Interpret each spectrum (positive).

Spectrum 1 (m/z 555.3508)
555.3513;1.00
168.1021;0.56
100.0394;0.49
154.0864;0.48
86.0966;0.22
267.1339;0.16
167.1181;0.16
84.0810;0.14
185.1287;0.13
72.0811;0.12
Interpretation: Tentative composition C26H47N6O7+. (p = 0.90). Observed at 8.2 min.
Annotated peaks: m/z 72.0811 C4H10N+ | m/z 84.0810 C5H10N+ | m/z 86.0966 C5H12N+ | m/z 100.0394 C4H6NO2+ | m/z 154.0864 C8H12NO2+ | m/z 167.1181 C9H15N2O+ | m/z 168.1021 C9H14NO2+ | m/z 185.1287 C9H17N2O2+ | m/z 267.1339 C13H19N2O4+ | m/z 555.3513 C26H47N6O7+ (precursor)

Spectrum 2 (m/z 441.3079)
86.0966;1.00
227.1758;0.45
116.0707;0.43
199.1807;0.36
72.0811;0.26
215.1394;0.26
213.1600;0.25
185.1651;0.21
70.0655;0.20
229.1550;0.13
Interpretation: C22H41N4O5+; most likely C22H40N4O5 as [M+H]+. No structure assigned. (p = 1.00). Observed at 8.2 min.
Annotated peaks: m/z 70.0655 C4H8N+ | m/z 72.0811 C4H10N+ | m/z 86.0966 C5H12N+ | m/z 116.0707 C5H10NO2+ | m/z 185.1651 C10H21N2O+ | m/z 199.1807 C11H23N2O+ | m/z 213.1600 C11H21N2O2+ | m/z 215.1394 C10H19N2O3+ | m/z 227.1758 C12H23N2O2+ | m/z 229.1550 C11H21N2O3+

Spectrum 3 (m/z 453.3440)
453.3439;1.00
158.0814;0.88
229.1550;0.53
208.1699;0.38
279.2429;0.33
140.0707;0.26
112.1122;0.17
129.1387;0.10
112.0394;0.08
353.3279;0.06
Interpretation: Tentative composition C24H45N4O4+. (p = 0.80). Observed at 8.2 min.
Annotated peaks: m/z 112.0394 C5H6NO2+ | m/z 112.1122 C7H14N+ | m/z 129.1387 C7H17N2+ | m/z 140.0707 C7H10NO2+ | m/z 158.0814 C7H12NO3+ | m/z 208.1699 C13H22NO+ | m/z 229.1550 C11H21N2O3+ | m/z 279.2429 C17H31N2O+ (loss of C7H14N2O3) | m/z 353.3279 C20H41N4O+ (loss of C4H4O3) | m/z 453.3439 C24H45N4O4+ (precursor)

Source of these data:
Source: Solanum lycopersicum
Acquired on: Q Exactive
Sample metadata: material: Endocarp; extract: methanol-water (1:1); method: Scherzo column, positive ESI, Q Exactive
Data set: Tomato Endophyte Positive Mode
